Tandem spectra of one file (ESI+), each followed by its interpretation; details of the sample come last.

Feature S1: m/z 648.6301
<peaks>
264.270 100 [C18H34N+]
648.628 60 [C42H82NO3+ (precursor)]
282.280 27 [C18H36NO+]
252.269 16 [C17H34N+]
280.263 15 [C18H34NO+]
262.254 12 [C18H32N+]
630.633 8
298.275 8 [C18H36NO2+]
97.101 5 [C7H13+]
345.816 5
</peaks>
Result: Level 3: Cer 18:1;O2/24:1 | C42H81NO3 | [M+H]+. Elutes at 24.4 min.

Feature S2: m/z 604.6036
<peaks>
264.269 100 [C18H34N+]
282.280 21 [C18H36NO+]
252.270 13 [C17H34N+]
236.238 12 [C16H30N+]
265.273 7
250.254 5 [C17H32N+]
</peaks>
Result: Cer 18:1;O2/22:0, C40H79NO3, [M+H-H2O]+; ceramide by its class-specific fragments. Elutes at 24.5 min.

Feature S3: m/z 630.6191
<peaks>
262.254 100 [C18H32N+]
280.264 22 [C18H34NO+]
264.269 18 [C18H34N+]
250.254 13 [C17H32N+]
263.257 10
</peaks>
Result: The ion is C42H80NO2+. Elutes at 24.6 min.

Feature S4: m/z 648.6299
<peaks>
262.254 100 [C18H32N+]
648.629 68 [C42H82NO3+ (precursor)]
280.264 46 [C18H34NO+]
264.270 36 [C18H34N+]
442.295 22
282.281 20 [C18H36NO+]
300.291 15 [C18H38NO2+]
298.274 15 [C18H36NO2+]
630.622 14 [C42H80NO2+ (loss of H2O)]
250.253 12 [C17H32N+]
</peaks>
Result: [M+H]+ of Cer 42:2;O2, C42H81NO3 (rule-based lipid annotation). Elutes at 24.6 min.

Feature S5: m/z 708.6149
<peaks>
411.348 100 [C25H47O4+]
491.411 62 [C31H55O4+]
519.443 59 [C33H59O4+]
95.086 24 [C7H11+]
463.380 22 [C29H51O4+]
547.474 17 [C35H63O4+]
109.101 17 [C8H13+]
155.144 16 [C10H19O+]
183.175 13 [C12H23O+]
263.238 13 [C18H31O+]
</peaks>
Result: Level 3: TG 40:2 | C43H78O6 | [M+NH4]+. Sum composition; the individual chains are not resolved. Elutes at 24.6 min.

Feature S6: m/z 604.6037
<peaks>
236.238 100 [C16H30N+]
264.269 86 [C18H34N+]
254.249 19 [C16H32NO+]
282.280 16 [C18H36NO+]
586.594 13 [C40H76NO+ (loss of H2O)]
224.238 11 [C15H30N+]
252.270 11 [C17H34N+]
604.606 7 [C40H78NO2+ (precursor)]
250.254 6 [C17H32N+]
</peaks>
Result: ceramide; Cer 40:1;O2; C40H79NO3; [M+H-H2O]+. Elutes at 24.7 min.

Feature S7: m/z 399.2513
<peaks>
199.074 100 [C6H16O5P+]
299.163 22 [C12H28O6P+]
143.011 21 [C2H8O5P+]
101.096 15 [C6H13O+]
98.984 8 [H4O4P+]
125.000 5 [C2H6O4P+]
296.295 5
381.317 4
243.100 4 [C8H20O6P+]
</peaks>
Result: Level 3: C18H39O7P | [M+H]+ | Tri(butoxyethyl)phosphate or isomer | CCCCOCCOP(=O)(OCCOCCCC)OCCOCCCC. Elutes at 24.9 min.

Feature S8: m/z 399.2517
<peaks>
199.074 100 [C6H16O5P+]
299.163 21 [C12H28O6P+]
143.011 21 [C2H8O5P+]
101.096 13 [C6H13O+]
98.984 9 [H4O4P+]
125.000 6 [C2H6O4P+]
296.296 5
</peaks>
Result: Formula C18H39O7P, ion [M+H]+. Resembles Tri(butoxyethyl)phosphate (CCCCOCCOP(=O)(OCCOCCCC)OCCOCCCC) but not peak for peak; possibly an isomer. Elutes at 25.0 min.

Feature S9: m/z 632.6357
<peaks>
264.270 100 [C18H34N+]
278.285 61 [C19H36N+]
282.280 20 [C18H36NO+]
252.270 13 [C17H34N+]
296.296 13 [C19H38NO+]
265.273 10
266.285 7 [C18H36N+]
279.289 6
632.638 4 [C42H82NO2+ (precursor)]
</peaks>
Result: ceramide; Cer 42:1;O2; C42H83NO3; [M+H-H2O]+. Elutes at 25.1 min.

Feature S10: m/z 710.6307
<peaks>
493.427 100 [C31H57O4+]
411.348 94 [C25H47O4+]
521.459 82 [C33H61O4+]
95.086 21 [C7H11+]
155.144 19 [C10H19O+]
183.175 17 [C12H23O+]
439.380 16 [C27H51O4+]
494.430 15
109.101 14 [C8H13+]
465.396 13 [C29H53O4+]
</peaks>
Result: Lipid: TG 40:1 (C43H80O6, [M+NH4]+). Elutes at 25.2 min.

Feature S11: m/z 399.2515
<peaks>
199.074 100 [C6H16O5P+]
299.163 22 [C12H28O6P+]
143.011 21 [C2H8O5P+]
101.096 14 [C6H13O+]
98.984 9 [H4O4P+]
296.296 6
125.000 6 [C2H6O4P+]
243.100 4 [C8H20O6P+]
</peaks>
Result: Formula C18H39O7P, ion [M+H]+. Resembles Tri(butoxyethyl)phosphate (CCCCOCCOP(=O)(OCCOCCCC)OCCOCCCC) but not peak for peak; possibly an isomer. Elutes at 25.3 min.

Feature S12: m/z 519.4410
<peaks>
519.442 100 [C33H59O4+ (precursor)]
95.085 53 [C7H11+]
109.101 42 [C8H13+]
183.175 25 [C12H23O+]
263.238 24 [C18H31O+]
123.117 21 [C9H15+]
121.101 10 [C9H13+]
97.101 8 [C7H13+]
137.133 8 [C10H17+]
245.227 8 [C18H29+]
</peaks>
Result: The ion is C33H59O4+. Elutes at 25.4 min.

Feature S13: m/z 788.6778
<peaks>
491.411 100 [C31H55O4+]
599.506 39 [C39H67O4+]
95.086 15 [C7H11+]
263.238 14 [C18H31O+]
155.144 12 [C10H19O+]
184.074 7
109.101 7 [C8H13+]
123.117 6 [C9H15+]
137.133 6 [C10H17+]
492.414 5
</peaks>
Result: [M+NH4]+ of TG 46:4, C49H86O6 (rule-based lipid annotation). Elutes at 25.5 min.

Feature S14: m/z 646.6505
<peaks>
278.285 100 [C19H36N+]
264.269 21 [C18H34N+]
296.296 20 [C19H38NO+]
266.285 12 [C18H36N+]
</peaks>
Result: The ion is C43H84NO2+. Elutes at 25.5 min.

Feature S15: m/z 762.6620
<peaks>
467.411 100 [C29H55O4+]
465.396 66 [C29H53O4+]
517.427 54 [C33H57O4+]
545.458 49 [C35H61O4+]
489.396 46 [C31H53O4+]
463.380 40 [C29H51O4+]
95.086 31 [C7H11+]
573.490 27 [C37H65O4+]
601.521 26 [C39H69O4+]
109.101 25 [C8H13+]
</peaks>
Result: Level 3: TG 44:3 | C47H84O6 | [M+NH4]+. Elutes at 25.6 min.

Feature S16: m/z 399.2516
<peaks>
199.074 100 [C6H16O5P+]
299.163 20 [C12H28O6P+]
143.011 20 [C2H8O5P+]
101.096 14 [C6H13O+]
98.984 9 [H4O4P+]
125.000 5 [C2H6O4P+]
296.296 5
</peaks>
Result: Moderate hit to Tri(butoxyethyl)phosphate, CCCCOCCOP(=O)(OCCOCCCC)OCCOCCCC; C18H39O7P as [M+H]+. The formula is firmer than the structure. Elutes at 25.6 min.

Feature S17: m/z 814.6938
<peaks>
519.443 100 [C33H59O4+]
517.427 95 [C33H57O4+]
597.490 71 [C39H65O4+]
95.086 31 [C7H11+]
109.101 26 [C8H13+]
261.222 24 [C18H29O+]
121.102 18 [C9H13+]
183.175 18 [C12H23O+]
263.238 16 [C18H31O+]
135.117 15 [C10H15+]
</peaks>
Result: triacylglycerol; TG 48:5; C51H88O6; [M+NH4]+. Sum composition; the individual chains are not resolved. Elutes at 25.7 min.

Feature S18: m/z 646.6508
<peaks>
264.269 100 [C18H34N+]
282.280 20 [C18H36NO+]
252.270 13 [C17H34N+]
278.285 6 [C19H36N+]
292.301 6 [C20H38N+]
</peaks>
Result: Lipid: Cer 18:1;O2/25:0 (C43H85NO3, [M+H-H2O]+). Elutes at 25.7 min.

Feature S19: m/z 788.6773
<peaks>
184.074 100
491.412 97 [C31H55O4+]
601.521 94 [C39H69O4+]
489.396 93 [C31H53O4+]
493.427 81 [C31H57O4+]
95.086 45 [C7H11+]
135.117 39 [C10H15+]
599.506 34 [C39H67O4+]
121.102 29 [C9H13+]
109.101 28 [C8H13+]
</peaks>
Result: Level 3: TG 46:4 | C49H86O6 | [M+NH4]+. Elutes at 25.7 min.

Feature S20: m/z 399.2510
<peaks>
199.074 100 [C6H16O5P+]
299.163 21 [C12H28O6P+]
143.011 19 [C2H8O5P+]
101.096 14 [C6H13O+]
98.984 8 [H4O4P+]
125.000 5 [C2H6O4P+]
296.295 4
</peaks>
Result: Tentative: Tri(butoxyethyl)phosphate (C18H39O7P, [M+H]+), C(COCCCC)OP(=O)(OCCOCCCC)OCCOCCCC, or a close isomer. Elutes at 25.8 min.

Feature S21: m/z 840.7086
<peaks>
545.458 100 [C35H61O4+]
599.506 53 [C39H67O4+]
543.442 49 [C35H59O4+]
95.086 39 [C7H11+]
121.102 35 [C9H13+]
595.474 32 [C39H63O4+]
337.275 29 [C21H37O3+]
109.101 29 [C8H13+]
135.117 24 [C10H15+]
261.222 22 [C18H29O+]
</peaks>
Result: Level 3: TG 50:6 | C53H90O6 | [M+NH4]+. Only the total of carbons and double bonds is known. Elutes at 25.9 min.

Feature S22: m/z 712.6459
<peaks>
495.443 100 [C31H59O4+]
439.380 62 [C27H51O4+]
467.411 56 [C29H55O4+]
183.175 17 [C12H23O+]
95.086 16 [C7H11+]
109.101 14 [C8H13+]
523.474 14 [C33H63O4+]
496.445 9
211.206 7 [C14H27O+]
123.117 7 [C9H15+]
</peaks>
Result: Lipid: TG 40:0 (C43H82O6, [M+NH4]+). Elutes at 25.9 min.

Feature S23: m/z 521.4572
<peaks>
521.458 100 [C33H61O4+ (precursor)]
95.086 43 [C7H11+]
109.101 38 [C8H13+]
183.175 25 [C12H23O+]
265.254 17 [C18H33O+]
135.117 16 [C10H15+]
121.101 15 [C9H13+]
97.101 15 [C7H13+]
123.117 13 [C9H15+]
247.243 9 [C18H31+]
</peaks>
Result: The ion is C33H61O4+. Elutes at 25.9 min.

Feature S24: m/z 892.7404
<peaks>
597.490 100 [C39H65O4+]
598.493 89
595.474 51 [C39H63O4+]
95.086 41 [C7H11+]
596.478 41
121.101 40 [C9H13+]
261.222 38 [C18H29O+]
135.117 30 [C10H15+]
875.715 30 [C57H95O6+ (loss of NH3)]
93.070 27 [C7H9+]
</peaks>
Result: Level 3: TG 54:8 | C57H94O6 | [M+NH4]+. Elutes at 26.0 min.

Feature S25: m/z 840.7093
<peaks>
519.443 100 [C33H59O4+]
95.086 50 [C7H11+]
543.442 39 [C35H59O4+]
109.101 38 [C8H13+]
337.275 33 [C21H37O3+]
121.101 33 [C9H13+]
119.086 29 [C9H11+]
203.180 29 [C15H23+]
133.102 28 [C10H13+]
257.212 28 [C15H29O3+]
</peaks>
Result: Lipid: TG 50:6 (C53H90O6, [M+NH4]+). Elutes at 26.0 min.

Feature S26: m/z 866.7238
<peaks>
571.474 100 [C37H63O4+]
569.458 69 [C37H61O4+]
573.490 63 [C37H65O4+]
95.086 58 [C7H11+]
121.102 56 [C9H13+]
595.474 51 [C39H63O4+]
135.117 44 [C10H15+]
161.133 41 [C12H17+]
93.070 40 [C7H9+]
109.101 39 [C8H13+]
</peaks>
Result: triacylglycerol; TG 52:7; C55H92O6; [M+NH4]+. Only the total of carbons and double bonds is known. Elutes at 26.0 min.

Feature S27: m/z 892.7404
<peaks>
597.490 100 [C39H65O4+]
595.474 57 [C39H63O4+]
95.086 32 [C7H11+]
121.102 31 [C9H13+]
599.506 26 [C39H67O4+]
93.070 25 [C7H9+]
135.117 23 [C10H15+]
107.086 22 [C8H11+]
109.101 22 [C8H13+]
261.222 21 [C18H29O+]
</peaks>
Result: Lipid: TG 54:8 (C57H94O6, [M+NH4]+). Only the total of carbons and double bonds is known. Elutes at 26.1 min.

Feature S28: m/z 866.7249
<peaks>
547.474 100 [C35H63O4+]
317.210 87
95.086 78 [C7H11+]
545.458 68 [C35H61O4+]
121.102 60 [C9H13+]
109.101 54 [C8H13+]
337.275 54 [C21H37O3+]
569.459 47 [C37H61O4+]
119.086 43 [C9H11+]
133.102 42 [C10H13+]
</peaks>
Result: [M+NH4]+ of TG 52:7, C55H92O6 (rule-based lipid annotation). Sum composition; the individual chains are not resolved. Elutes at 26.2 min.

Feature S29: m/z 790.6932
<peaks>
495.443 100 [C31H59O4+]
517.427 79 [C33H57O4+]
573.490 63 [C37H65O4+]
493.427 45 [C31H57O4+]
545.458 39 [C35H61O4+]
95.086 33 [C7H11+]
491.412 32 [C31H55O4+]
109.101 27 [C8H13+]
261.222 23 [C18H29O+]
575.506 21 [C37H67O4+]
</peaks>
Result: [M+NH4]+ of TG 46:3, C49H88O6 (rule-based lipid annotation). Elutes at 26.2 min.

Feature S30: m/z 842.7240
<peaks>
545.458 100 [C35H61O4+]
599.506 51 [C39H67O4+]
547.474 40 [C35H63O4+]
571.474 37 [C37H63O4+]
95.086 26 [C7H11+]
121.102 24 [C9H13+]
109.101 23 [C8H13+]
135.117 20 [C10H15+]
263.238 17 [C18H31O+]
543.440 16 [C35H59O4+]
</peaks>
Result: Lipid: TG 50:5 (C53H92O6, [M+NH4]+). Elutes at 26.3 min.

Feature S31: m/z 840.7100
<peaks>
495.443 100 [C31H59O4+]
601.521 30 [C39H69O4+]
567.443 25 [C37H59O4+]
623.506 21 [C41H67O4+]
95.086 13 [C7H11+]
595.474 11 [C39H63O4+]
109.101 10 [C8H13+]
313.275 9 [C19H37O3+]
183.175 6 [C12H23O+]
311.238 6 [C22H31O+]
</peaks>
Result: triacylglycerol; TG 50:6; C53H90O6; [M+NH4]+. Elutes at 26.3 min.

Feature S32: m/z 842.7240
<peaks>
547.474 100 [C35H63O4+]
545.458 81 [C35H61O4+]
597.490 58 [C39H65O4+]
95.086 32 [C7H11+]
121.102 24 [C9H13+]
109.101 23 [C8H13+]
261.222 20 [C18H29O+]
135.117 19 [C10H15+]
263.238 18 [C18H31O+]
123.117 17 [C9H15+]
</peaks>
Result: Lipid: TG 50:5 (C53H92O6, [M+NH4]+). Elutes at 26.4 min.

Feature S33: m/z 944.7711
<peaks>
599.506 100 [C39H67O4+]
95.086 54 [C7H11+]
647.505 52 [C43H67O4+]
600.509 47
109.101 35 [C8H13+]
263.238 31 [C18H31O+]
648.510 30 [C43H68O4+•]
93.070 29 [C7H9+]
121.102 29 [C9H13+]
91.054 28 [C7H7+]
</peaks>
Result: triacylglycerol; TG 58:10; C61H98O6; [M+NH4]+. Elutes at 26.5 min.

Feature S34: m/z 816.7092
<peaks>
495.443 100 [C31H59O4+]
95.086 32 [C7H11+]
543.443 31 [C35H59O4+]
313.275 25 [C19H37O3+]
109.101 25 [C8H13+]
203.180 24 [C15H23+]
549.490 23 [C35H65O4+]
571.475 19 [C37H63O4+]
523.475 18 [C33H63O4+]
257.212 17 [C15H29O3+]
</peaks>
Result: Lipid: TG 48:4 (C51H90O6, [M+NH4]+). Elutes at 26.5 min.

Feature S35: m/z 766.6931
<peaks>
467.411 100 [C29H55O4+]
521.459 79 [C33H61O4+]
549.490 72 [C35H65O4+]
522.462 46
468.415 46
550.494 45
95.086 37 [C7H11+]
493.428 37 [C31H57O4+]
109.101 29 [C8H13+]
183.175 20 [C12H23O+]
</peaks>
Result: Level 3: TG 44:1 | C47H88O6 | [M+NH4]+. Elutes at 26.6 min.

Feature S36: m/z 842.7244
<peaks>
521.458 100 [C33H61O4+]
95.086 51 [C7H11+]
109.101 36 [C8H13+]
575.505 35 [C37H67O4+]
121.102 31 [C9H13+]
203.180 28 [C15H23+]
135.117 26 [C10H15+]
569.459 25 [C37H61O4+]
119.086 23 [C9H11+]
549.489 22 [C35H65O4+]
</peaks>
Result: triacylglycerol; TG 50:5; C53H92O6; [M+NH4]+. Elutes at 26.6 min.

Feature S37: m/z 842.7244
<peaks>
825.698 100 [C53H93O6+ (loss of NH3)]
521.458 91 [C33H61O4+]
575.537 33
549.486 15
569.475 13
601.502 13
543.443 13 [C35H59O4+]
807.729 9
571.482 8
625.557 7 [C42H73O3+]
</peaks>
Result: Tentative composition C53H96NO6+. Elutes at 26.6 min.

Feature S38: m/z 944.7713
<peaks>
339.290 100 [C21H39O3+]
95.086 96 [C7H11+]
91.054 95 [C7H7+]
599.506 94 [C39H67O4+]
119.086 91 [C9H11+]
133.102 90 [C10H13+]
623.506 89 [C41H67O4+]
121.102 86 [C9H13+]
131.086 84 [C10H11+]
105.070 79 [C8H9+]
</peaks>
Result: Level 3: TG 58:10 | C61H98O6 | [M+NH4]+. Elutes at 26.7 min.

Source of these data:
Acquired on: LTQ Velos ETD
Preparation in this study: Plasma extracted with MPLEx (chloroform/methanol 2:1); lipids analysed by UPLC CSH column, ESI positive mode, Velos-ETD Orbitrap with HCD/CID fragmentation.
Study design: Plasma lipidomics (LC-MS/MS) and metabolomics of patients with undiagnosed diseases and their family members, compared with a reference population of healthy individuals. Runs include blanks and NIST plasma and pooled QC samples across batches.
Method: LC-MS/MS lipidomics, positive mode
Run type: pooled QC
Study: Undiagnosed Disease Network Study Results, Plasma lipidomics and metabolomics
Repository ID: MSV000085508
